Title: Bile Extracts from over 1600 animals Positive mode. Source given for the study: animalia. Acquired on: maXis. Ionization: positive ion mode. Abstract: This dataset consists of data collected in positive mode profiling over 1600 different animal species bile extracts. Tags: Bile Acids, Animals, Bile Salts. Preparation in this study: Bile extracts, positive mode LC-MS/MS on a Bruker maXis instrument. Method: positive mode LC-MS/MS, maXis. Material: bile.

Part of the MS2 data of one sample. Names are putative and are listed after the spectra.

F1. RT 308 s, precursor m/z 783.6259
100.0765   3; 161.1385   4; 177.1329   4; 189.1638   4 (C14H21+); 194.1547   4 (C12H20NO+)
201.1670   6; 215.1772   7; 222.1892   4; 274.2143   4 (C18H28NO+); 321.2537   8
322.2653   5; 339.2661   21; 340.2678   6; 356.2920   100 (C24H38NO+); 357.2904   31 (C23H37N2O+)
374.3102   17; 375.3029   5; 391.2449   3
F2. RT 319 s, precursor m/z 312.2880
95.0581   4; 98.0594   5 (C5H8NO+); 108.0753   7; 109.0977   7; 161.1320   3
169.1059   3; 208.0595   3; 211.1310   3; 262.2241   3; 262.2494   4
264.2668   12 (C18H34N+); 266.2826   14 (C18H36N+); 267.2928   4; 276.2709   10 (C19H34N+); 294.2278   7
294.2762   100 (C19H36NO+); 295.2793   25; 296.2897   4
F3. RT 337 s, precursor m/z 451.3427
135.1160   59 (C10H15+); 147.1171   35 (C11H15+); 149.1311   55 (C11H17+); 157.0862   44 (C8H13O3+); 161.1326   75 (C12H17+)
163.1461   49 (C12H19+); 173.1318   47 (C13H17+); 175.1499   59; 187.1510   42; 189.1630   43 (C14H21+)
201.1635   100 (C15H21+); 203.1773   42 (C15H23+); 215.1784   80 (C16H23+); 227.1795   34 (C17H23+); 255.2147   52
283.2477   46; 397.3101   87 (C27H41O2+); 415.3194   96 (C27H43O3+)
F4. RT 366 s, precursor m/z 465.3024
109.1020   40 (C8H13+); 121.1021   32 (C9H13+); 133.1017   39 (C10H13+); 135.1155   42 (C10H15+); 147.1172   49 (C11H15+)
149.1307   25 (C11H17+); 161.1344   49 (C9H21S+); 175.1468   41 (C13H19+); 189.1638   55 (C14H21+); 201.1648   41
203.1793   44 (C15H23+); 215.1780   100 (C16H23+); 217.1908   25; 229.1949   40 (C17H25+); 243.2063   26
257.2282   29; 367.3291   41; 465.3024   38 (C27H45O4S+ precursor)
F5. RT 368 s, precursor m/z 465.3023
107.0863   32 (C8H11+); 109.1020   53 (C8H13+); 119.0864   28 (C9H11+); 121.1011   33 (C9H13+); 133.0999   29 (C10H13+)
135.1169   40 (C10H15+); 147.1172   44 (C11H15+); 149.1345   31; 161.1325   40 (C12H17+); 175.1490   34 (C13H19+)
187.1499   35; 189.1629   45 (C14H21+); 201.1611   39 (C15H21+); 203.1799   66 (C15H23+); 215.1789   100 (C16H23+)
216.1822   28; 229.1941   32 (C17H25+); 367.3371   31
F6. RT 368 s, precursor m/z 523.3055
120.9493   6; 148.0055   56; 187.1284   8; 255.2174   7; 389.2945   6
407.2544   9; 407.3234   38; 408.3265   19; 423.3272   8; 425.3376   100 (C27H46NaO2+)
426.3414   30; 443.2772   13; 443.3458   59 (C27H48NaO3+); 444.3363   17; 486.2559   35
487.2798   10; 504.2017   6; 505.2863   8
F7. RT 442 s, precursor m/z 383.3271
133.1000   18 (C10H13+); 145.0958   19; 147.1189   22; 159.1157   40 (C12H15+); 161.1340   23 (C12H17+)
173.1293   15; 183.1209   19; 187.1476   14 (C14H19+); 199.1488   18 (C15H19+); 201.1701   15
227.1799   17 (C17H23+); 239.1797   20 (C18H23+); 253.1938   46 (C19H25+); 254.1985   76; 255.1741   18 (C18H23O+)
255.2092   100 (C19H27+); 256.2116   16; 365.3181   29 (C27H41+)

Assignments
F1 (783.6259): Ion formula C48H83N2O6+; adduct and structure open. Class: Steroids and steroid derivatives.
Structure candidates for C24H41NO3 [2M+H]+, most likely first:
  CC(CCC(N)=O)C1CCC2C3C(O)CC4CC(O)CCC4(C)C3CCC12C: 0.21
  CC(CCC(N)=O)C1CCC2C3CC(O)C4CC(O)CCC4(C)C3CCC12C (in silico): 0.16
  none of these: 0.63
F2 (312.2880): Ion formula C19H38NO2+; adduct and structure open.
F3 (451.3427): C27H46O5, [M+H]+, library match (level 2). SMILES CC(CCC(O)C(C)C(=O)O)C1CCC2C3C(O)CC4CC(O)CCC4(C)C3CCC12C A positional isomer or stereoisomer could give the same spectrum.
F4 (465.3024): Level 3: related to the [M+H-2H2O]+ ion of 5beta-Cholestane-3alpha,7alpha,26-triol, CC(CO)CCCC(C)C1CCC2C3C(O)CC4CC(O)CCC4(C)C3CCC12C, with +O3S (+79.9568 Da). 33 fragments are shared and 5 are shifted. That gives C27H45O4S+. Likely change: sulfate added. The link is tentative.
F5 (465.3023): Level 3: related to the [M+H-2H2O]+ ion of 5beta-Cholestane-3alpha,7alpha,26-triol, CC(CO)CCCC(C)C1CCC2C3C(O)CC4CC(O)CCC4(C)C3CCC12C, with +O3S (+79.9568 Da). (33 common, 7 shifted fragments) That gives C27H45O4S+. Likely change: sulfate added.
F6 (523.3055): Ion formula C27H48NaO6S+; adduct and structure open. Class: Steroids and steroid derivatives.
F7 (383.3271): Ion formula C27H43O+; adduct and structure open. Class: Steroids and steroid derivatives.
